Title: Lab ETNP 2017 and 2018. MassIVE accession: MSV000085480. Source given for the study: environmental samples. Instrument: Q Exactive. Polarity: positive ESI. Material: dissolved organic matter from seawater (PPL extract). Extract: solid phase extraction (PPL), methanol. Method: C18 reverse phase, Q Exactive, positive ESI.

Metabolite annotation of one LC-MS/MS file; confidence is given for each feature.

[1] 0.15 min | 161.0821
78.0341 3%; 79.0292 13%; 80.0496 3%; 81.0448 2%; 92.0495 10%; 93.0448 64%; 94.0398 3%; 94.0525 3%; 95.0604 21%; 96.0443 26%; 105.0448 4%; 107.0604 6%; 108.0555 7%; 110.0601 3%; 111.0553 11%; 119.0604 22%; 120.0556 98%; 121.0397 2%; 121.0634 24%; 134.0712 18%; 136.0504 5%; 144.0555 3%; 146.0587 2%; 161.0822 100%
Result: Ion formula C8H9N4+; adduct and structure open.

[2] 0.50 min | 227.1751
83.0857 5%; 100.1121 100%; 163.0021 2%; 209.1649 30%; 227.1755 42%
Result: Ion formula C12H23N2O2+; adduct and structure open.

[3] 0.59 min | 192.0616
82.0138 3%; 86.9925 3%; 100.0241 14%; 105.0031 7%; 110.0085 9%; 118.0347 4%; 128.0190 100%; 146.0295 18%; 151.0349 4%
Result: No confident match or formula.

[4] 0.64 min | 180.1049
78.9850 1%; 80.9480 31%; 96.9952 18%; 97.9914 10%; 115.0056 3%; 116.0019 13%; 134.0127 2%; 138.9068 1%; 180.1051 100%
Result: No annotation.

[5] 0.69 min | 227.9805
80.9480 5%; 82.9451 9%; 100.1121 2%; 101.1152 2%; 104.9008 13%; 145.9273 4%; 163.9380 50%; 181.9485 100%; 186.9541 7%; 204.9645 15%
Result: Not annotated.

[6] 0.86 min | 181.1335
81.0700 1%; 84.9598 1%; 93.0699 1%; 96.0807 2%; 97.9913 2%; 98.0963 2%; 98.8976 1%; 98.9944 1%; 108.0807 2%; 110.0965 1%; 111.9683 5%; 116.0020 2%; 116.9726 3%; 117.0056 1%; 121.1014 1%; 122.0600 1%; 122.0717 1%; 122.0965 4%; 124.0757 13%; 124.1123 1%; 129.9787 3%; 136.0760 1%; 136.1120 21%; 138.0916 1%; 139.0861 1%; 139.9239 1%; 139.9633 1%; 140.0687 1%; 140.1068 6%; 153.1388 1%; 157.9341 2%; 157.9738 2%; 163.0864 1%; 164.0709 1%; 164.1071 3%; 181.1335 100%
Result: Ion formula C10H17N2O+; adduct and structure open.

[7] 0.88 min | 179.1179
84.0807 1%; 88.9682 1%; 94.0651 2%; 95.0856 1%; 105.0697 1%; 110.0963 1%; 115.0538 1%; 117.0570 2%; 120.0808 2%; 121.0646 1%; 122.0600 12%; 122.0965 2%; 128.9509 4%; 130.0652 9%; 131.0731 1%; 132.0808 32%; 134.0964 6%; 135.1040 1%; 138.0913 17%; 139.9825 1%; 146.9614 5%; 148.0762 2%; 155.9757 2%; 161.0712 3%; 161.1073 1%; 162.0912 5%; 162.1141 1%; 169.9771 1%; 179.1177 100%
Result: Ion formula C10H15N2O+; adduct and structure open.

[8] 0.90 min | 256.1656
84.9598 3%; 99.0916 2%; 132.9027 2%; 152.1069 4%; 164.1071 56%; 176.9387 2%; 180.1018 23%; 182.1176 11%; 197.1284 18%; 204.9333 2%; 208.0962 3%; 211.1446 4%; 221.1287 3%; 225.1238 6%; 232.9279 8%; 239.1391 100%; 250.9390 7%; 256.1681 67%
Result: No annotation.

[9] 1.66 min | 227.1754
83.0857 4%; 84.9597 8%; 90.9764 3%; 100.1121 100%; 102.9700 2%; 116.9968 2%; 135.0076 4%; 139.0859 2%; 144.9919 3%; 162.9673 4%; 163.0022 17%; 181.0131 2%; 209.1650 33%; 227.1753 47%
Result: Likely formula C12H22N2O2 ([M+H]+, ion C12H23N2O2+).
Chance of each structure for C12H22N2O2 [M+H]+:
  1,8-diazacyclotetradecane-2,7-dione, O=C1CCCCC(=O)NCCCCCCN1 (0.27)
  none of these (0.73)

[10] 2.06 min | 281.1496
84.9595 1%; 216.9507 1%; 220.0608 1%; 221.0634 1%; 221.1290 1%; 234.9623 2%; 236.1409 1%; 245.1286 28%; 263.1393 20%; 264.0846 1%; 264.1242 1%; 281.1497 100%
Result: Ion formula C14H21N2O4+; adduct and structure open.
Chance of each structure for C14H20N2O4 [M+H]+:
  NCCCC(NC(Cc1ccccc1)C(=O)O)C(=O)O (0.16)
  2,5-bis(propylamino)terephthalic acid, CCCNc1cc(C(=O)O)c(NCCC)cc1C(=O)O (0.09)
  none of these (0.75)

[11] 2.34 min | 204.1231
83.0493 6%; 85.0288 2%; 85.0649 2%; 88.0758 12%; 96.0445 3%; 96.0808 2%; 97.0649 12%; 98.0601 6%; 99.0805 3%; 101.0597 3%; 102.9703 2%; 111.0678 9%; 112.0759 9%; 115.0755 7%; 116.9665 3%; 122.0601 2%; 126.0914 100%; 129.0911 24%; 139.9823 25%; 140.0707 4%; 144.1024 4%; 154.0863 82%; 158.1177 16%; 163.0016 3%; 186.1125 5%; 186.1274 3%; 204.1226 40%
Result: Ion formula C9H18NO4+; adduct and structure open.

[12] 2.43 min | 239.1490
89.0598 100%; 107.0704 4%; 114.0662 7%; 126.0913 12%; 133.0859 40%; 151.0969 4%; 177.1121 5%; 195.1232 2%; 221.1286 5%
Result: Ion formula C10H23O6+; adduct and structure open. Class: Organooxygen compounds. Possibly formed in the source.

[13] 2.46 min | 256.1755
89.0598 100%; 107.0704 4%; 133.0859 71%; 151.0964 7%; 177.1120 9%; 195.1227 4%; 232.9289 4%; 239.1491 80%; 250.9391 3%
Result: [M+NH4]+ of C10H22O6: pentaethylene glycol, OCCOCCOCCOCCOCCO. Class: Organooxygen compounds.
Chance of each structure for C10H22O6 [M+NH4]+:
  pentaethylene glycol, OCCOCCOCCOCCOCCO (0.91)
  none of these (0.09)

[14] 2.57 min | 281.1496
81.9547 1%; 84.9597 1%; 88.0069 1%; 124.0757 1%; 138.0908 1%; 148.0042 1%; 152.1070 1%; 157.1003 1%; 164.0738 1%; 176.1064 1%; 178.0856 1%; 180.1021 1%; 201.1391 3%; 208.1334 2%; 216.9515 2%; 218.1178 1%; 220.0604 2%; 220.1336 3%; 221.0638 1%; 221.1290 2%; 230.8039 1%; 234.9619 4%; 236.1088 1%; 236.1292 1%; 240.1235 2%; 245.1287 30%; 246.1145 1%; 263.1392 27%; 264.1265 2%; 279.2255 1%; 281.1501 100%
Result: Ion formula C14H21N2O4+; adduct and structure open.
Chance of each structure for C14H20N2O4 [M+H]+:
  NCCCC(NC(Cc1ccccc1)C(=O)O)C(=O)O (0.15)
  2,5-bis(propylamino)terephthalic acid, CCCNc1cc(C(=O)O)c(NCCC)cc1C(=O)O (0.09)
  none of these (0.76)

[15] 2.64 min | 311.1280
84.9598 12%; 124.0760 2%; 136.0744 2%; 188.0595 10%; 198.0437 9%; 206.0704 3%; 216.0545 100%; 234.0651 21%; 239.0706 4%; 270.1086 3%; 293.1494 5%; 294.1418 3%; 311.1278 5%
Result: Not annotated.

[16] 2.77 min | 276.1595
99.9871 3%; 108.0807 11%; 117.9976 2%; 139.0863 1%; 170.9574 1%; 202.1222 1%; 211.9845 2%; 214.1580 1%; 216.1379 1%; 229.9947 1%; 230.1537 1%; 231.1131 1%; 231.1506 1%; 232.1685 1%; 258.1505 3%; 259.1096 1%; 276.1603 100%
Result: Likely formula C16H21NO3 ([M+H]+, ion C16H22NO3+).
Chance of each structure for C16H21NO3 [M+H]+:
  Annotinine, CC1CC23C4CCCN2CC2OC2C13C1CC4OC1=O (0.12)
  Cc1ccc(NC(=O)CC2(CC(=O)O)CCCC2)cc1 (0.08)
  Annotine, CC12CC34C5CCCN3CC=CC4(O)C1CC5OC2=O (0.04)
  none of these (0.76)

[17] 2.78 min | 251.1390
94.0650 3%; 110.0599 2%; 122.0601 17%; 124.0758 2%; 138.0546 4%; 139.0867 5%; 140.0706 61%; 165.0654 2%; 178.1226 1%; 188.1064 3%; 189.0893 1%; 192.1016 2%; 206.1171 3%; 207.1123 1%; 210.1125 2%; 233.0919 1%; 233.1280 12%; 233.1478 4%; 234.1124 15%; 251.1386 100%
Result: Likely formula C13H18N2O3 ([M+H]+, ion C13H19N2O3+).
Chance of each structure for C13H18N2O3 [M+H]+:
  Cladosin C (major tautomer), CC(C)=C1NC(=O)C(C(=N)C=CCC(C)O)=C1O (0.13)
  none of these (0.87)

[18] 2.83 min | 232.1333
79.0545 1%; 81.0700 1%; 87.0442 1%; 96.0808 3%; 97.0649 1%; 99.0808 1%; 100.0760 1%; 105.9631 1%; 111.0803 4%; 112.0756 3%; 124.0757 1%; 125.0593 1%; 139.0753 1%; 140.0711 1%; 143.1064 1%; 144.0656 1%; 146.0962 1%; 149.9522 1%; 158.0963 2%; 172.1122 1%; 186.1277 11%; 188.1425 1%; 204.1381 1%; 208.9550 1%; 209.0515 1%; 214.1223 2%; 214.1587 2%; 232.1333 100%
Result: Ion formula C14H18NO2+; adduct and structure open.
